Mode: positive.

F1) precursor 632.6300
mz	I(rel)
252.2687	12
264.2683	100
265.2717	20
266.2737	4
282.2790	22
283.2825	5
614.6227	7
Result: The ion is C42H82NO2+. Retention time: 1468 s.
Assigned peaks: 252.2687: C17H34N+; 264.2683: C18H34N+; 282.2790: C18H36NO+; 614.6227: C42H80NO+ (H2O lost)

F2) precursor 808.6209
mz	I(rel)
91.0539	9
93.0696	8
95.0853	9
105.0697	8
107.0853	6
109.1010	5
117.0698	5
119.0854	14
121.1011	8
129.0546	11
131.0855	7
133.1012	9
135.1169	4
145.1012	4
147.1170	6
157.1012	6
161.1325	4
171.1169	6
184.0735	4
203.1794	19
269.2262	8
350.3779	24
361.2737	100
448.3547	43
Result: The ion is C47H87NO7P+. Retention time: 1444 s.
Assigned peaks: 91.0539: C7H7+; 93.0696: C7H9+; 95.0853: C7H11+; 105.0697: C8H9+; 107.0853: C8H11+; 109.1010: C8H13+; 117.0698: C9H9+; 119.0854: C9H11+; 121.1011: C9H13+; 129.0546: C6H9O3+; 131.0855: C10H11+; 133.1012: C10H13+; 135.1169: C10H15+; 145.1012: C11H13+; 147.1170: C11H15+; 157.1012: C12H13+; 161.1325: C12H17+; 171.1169: C13H15+; 184.0735: C5H15NO4P+; 203.1794: C15H23+; 269.2262: C20H29+; 350.3779: C24H48N+; 361.2737: C23H37O3+; 448.3547: C24H51NO4P+

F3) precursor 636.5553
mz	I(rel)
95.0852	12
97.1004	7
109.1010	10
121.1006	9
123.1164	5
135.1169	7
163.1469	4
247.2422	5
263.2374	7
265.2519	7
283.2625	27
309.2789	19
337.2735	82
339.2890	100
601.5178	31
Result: [M+NH4]+ of DG 18:1_18:2, C39H70O5 (rule-based lipid annotation). Retention time: 1350 s.
Assigned peaks: 95.0852: C7H11+; 97.1004: C7H13+; 109.1010: C8H13+; 121.1006: C9H13+; 123.1164: C9H15+; 135.1169: C10H15+; 247.2422: C18H31+; 263.2374: C18H31O+; 265.2519: C18H33O+; 283.2625: C18H35O2+; 309.2789: C20H37O2+; 337.2735: C21H37O3+; 339.2890: C21H39O3+; 601.5178: C39H69O4+ (H2O + NH3 lost)

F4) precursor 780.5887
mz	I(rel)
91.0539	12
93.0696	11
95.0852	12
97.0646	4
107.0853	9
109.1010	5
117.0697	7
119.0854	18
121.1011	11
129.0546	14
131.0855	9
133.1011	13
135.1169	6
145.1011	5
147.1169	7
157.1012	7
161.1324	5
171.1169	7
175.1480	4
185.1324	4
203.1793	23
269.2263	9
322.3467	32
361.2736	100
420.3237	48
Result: The ion is C45H83NO7P+. Class: Glycerophospholipids. Retention time: 1386 s.
Assigned peaks: 91.0539: C7H7+; 93.0696: C7H9+; 95.0852: C7H11+; 97.0646: C6H9O+; 107.0853: C8H11+; 109.1010: C8H13+; 117.0697: C9H9+; 119.0854: C9H11+; 121.1011: C9H13+; 129.0546: C6H9O3+; 131.0855: C10H11+; 133.1011: C10H13+; 135.1169: C10H15+; 145.1011: C11H13+; 147.1169: C11H15+; 157.1012: C12H13+; 161.1324: C12H17+; 171.1169: C13H15+; 175.1480: C13H19+; 185.1324: C14H17+; 203.1793: C15H23+; 269.2263: C20H29+; 322.3467: C22H44N+; 361.2736: C23H37O3+; 420.3237: C22H47NO4P+

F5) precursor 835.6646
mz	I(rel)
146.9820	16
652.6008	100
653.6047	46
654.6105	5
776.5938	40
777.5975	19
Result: [M+Na]+ of SM 42:2;O2, C47H93N2O6P. Retention time: 1389 s.
Assigned peaks: 146.9820: C2H5NaO4P+; 776.5938: C44H84NNaO6P+ (C3H9N lost)

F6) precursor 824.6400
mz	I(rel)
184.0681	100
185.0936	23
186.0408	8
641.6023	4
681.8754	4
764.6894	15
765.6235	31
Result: No annotation. Retention time: 1307 s.

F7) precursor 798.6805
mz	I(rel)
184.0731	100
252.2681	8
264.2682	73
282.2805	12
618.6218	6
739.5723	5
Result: Fragments are those of a hexosylceramide. Mass fits HexCer 18:1;O2/23:0, C47H91NO8, as [M+H]+. Double-bond positions are not determined. Retention time: 1441 s.
Assigned peaks: 252.2681: C17H34N+; 264.2682: C18H34N+

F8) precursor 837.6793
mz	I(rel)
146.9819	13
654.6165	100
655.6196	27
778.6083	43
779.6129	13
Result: Likely formula C47H95N2O6P ([M+Na]+, ion C47H95N2NaO6P+). Class: Sphingolipids. Retention time: 1452 s.
Assigned peaks: 146.9819: C2H5NaO4P+; 778.6083: C44H86NNaO6P+ (C3H9N lost)

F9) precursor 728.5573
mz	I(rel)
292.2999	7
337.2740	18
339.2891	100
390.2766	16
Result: Likely formula C41H78NO7P ([M+H]+, ion C41H79NO7P+). Class: Glycerophospholipids. Retention time: 1313 s.
Assigned peaks: 292.2999: C20H38N+; 337.2740: C21H37O3+; 339.2891: C21H39O3+; 390.2766: C20H41NO4P+

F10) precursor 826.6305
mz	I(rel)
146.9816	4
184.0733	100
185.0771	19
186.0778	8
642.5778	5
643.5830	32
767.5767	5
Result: Likely formula C47H88NO8P ([M+H]+, ion C47H89NO8P+). Retention time: 1276 s.
Assigned peaks: 184.0733: C5H15NO4P+

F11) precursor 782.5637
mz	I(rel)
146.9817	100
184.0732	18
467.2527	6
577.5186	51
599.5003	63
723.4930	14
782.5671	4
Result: [M+Na]+ of PC 34:1, C42H82NO8P. Retention time: 1232 s.
Assigned peaks: 146.9817: C2H5NaO4P+; 467.2527: C23H41NaO6P+; 577.5186: C37H69O4+; 599.5003: C37H68NaO4+; 723.4930: C39H73NaO8P+ (C3H9N lost); 782.5671: C42H82NNaO8P+ precursor

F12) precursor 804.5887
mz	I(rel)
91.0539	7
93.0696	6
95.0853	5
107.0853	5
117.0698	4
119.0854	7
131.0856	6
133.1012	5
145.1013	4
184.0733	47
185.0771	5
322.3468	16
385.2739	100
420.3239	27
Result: The ion is C47H83NO7P+. Retention time: 1369 s.
Assigned peaks: 91.0539: C7H7+; 93.0696: C7H9+; 95.0853: C7H11+; 107.0853: C8H11+; 117.0698: C9H9+; 119.0854: C9H11+; 131.0856: C10H11+; 133.1012: C10H13+; 145.1013: C11H13+; 184.0733: C5H15NO4P+; 322.3468: C22H44N+; 385.2739: C25H37O3+; 420.3239: C22H47NO4P+

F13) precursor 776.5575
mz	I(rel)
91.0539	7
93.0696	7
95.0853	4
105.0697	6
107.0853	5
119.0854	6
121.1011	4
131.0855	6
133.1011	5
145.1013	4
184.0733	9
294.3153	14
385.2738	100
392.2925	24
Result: The ion is C45H79NO7P+. Class: Glycerophospholipids. Retention time: 1290 s.
Assigned peaks: 91.0539: C7H7+; 93.0696: C7H9+; 95.0853: C7H11+; 105.0697: C8H9+; 107.0853: C8H11+; 119.0854: C9H11+; 121.1011: C9H13+; 131.0855: C10H11+; 133.1011: C10H13+; 145.1013: C11H13+; 184.0733: C5H15NO4P+; 294.3153: C20H40N+; 385.2738: C25H37O3+; 392.2925: C20H43NO4P+

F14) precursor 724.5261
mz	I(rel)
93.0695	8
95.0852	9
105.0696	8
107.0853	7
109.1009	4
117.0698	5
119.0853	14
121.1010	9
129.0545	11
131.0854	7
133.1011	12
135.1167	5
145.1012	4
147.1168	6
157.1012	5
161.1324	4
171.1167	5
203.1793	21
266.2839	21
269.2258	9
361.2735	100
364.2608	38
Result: The ion is C41H75NO7P+. Retention time: 1217 s.
Assigned peaks: 93.0695: C7H9+; 95.0852: C7H11+; 105.0696: C8H9+; 107.0853: C8H11+; 109.1009: C8H13+; 117.0698: C9H9+; 119.0853: C9H11+; 121.1010: C9H13+; 129.0545: C6H9O3+; 131.0854: C10H11+; 133.1011: C10H13+; 135.1167: C10H15+; 145.1012: C11H13+; 147.1168: C11H15+; 157.1012: C12H13+; 161.1324: C12H17+; 171.1167: C13H15+; 203.1793: C15H23+; 266.2839: C18H36N+; 269.2258: C20H29+; 361.2735: C23H37O3+; 364.2608: C18H39NO4P+

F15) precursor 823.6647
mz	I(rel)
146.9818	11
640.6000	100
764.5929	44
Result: Likely formula C46H93N2O6P ([M+Na]+, ion C46H93N2NaO6P+). Class: Sphingolipids. Retention time: 1436 s.
Assigned peaks: 146.9818: C2H5NaO4P+; 764.5929: C43H84NNaO6P+ (C3H9N lost)

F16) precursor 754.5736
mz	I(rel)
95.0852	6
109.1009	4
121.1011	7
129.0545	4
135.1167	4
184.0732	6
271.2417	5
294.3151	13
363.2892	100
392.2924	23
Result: The ion is C43H81NO7P+. Retention time: 1355 s.
Assigned peaks: 95.0852: C7H11+; 109.1009: C8H13+; 121.1011: C9H13+; 129.0545: C6H9O3+; 135.1167: C10H15+; 184.0732: C5H15NO4P+; 271.2417: C20H31+; 294.3151: C20H40N+; 363.2892: C23H39O3+; 392.2924: C20H43NO4P+

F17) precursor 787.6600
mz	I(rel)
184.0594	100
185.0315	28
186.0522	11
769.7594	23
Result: Unassigned. Retention time: 1334 s.

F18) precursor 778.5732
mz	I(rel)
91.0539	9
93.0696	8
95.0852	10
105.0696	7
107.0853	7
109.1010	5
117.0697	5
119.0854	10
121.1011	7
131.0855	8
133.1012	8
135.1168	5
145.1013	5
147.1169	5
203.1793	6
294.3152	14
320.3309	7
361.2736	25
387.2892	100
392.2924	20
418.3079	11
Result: The ion is C45H81NO7P+. Class: Glycerophospholipids. Retention time: 1320 s.
Assigned peaks: 91.0539: C7H7+; 93.0696: C7H9+; 95.0852: C7H11+; 105.0696: C8H9+; 107.0853: C8H11+; 109.1010: C8H13+; 117.0697: C9H9+; 119.0854: C9H11+; 121.1011: C9H13+; 131.0855: C10H11+; 133.1012: C10H13+; 135.1168: C10H15+; 145.1013: C11H13+; 147.1169: C11H15+; 203.1793: C15H23+; 294.3152: C20H40N+; 320.3309: C22H42N+; 361.2736: C23H37O3+; 387.2892: C25H39O3+; 392.2924: C20H43NO4P+; 418.3079: C22H45NO4P+

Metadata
Sample origin: Homo sapiens
Mass spectrometer: LTQ Velos ETD
Method: LC-MS/MS lipidomics, positive mode
Material: blood plasma
Title: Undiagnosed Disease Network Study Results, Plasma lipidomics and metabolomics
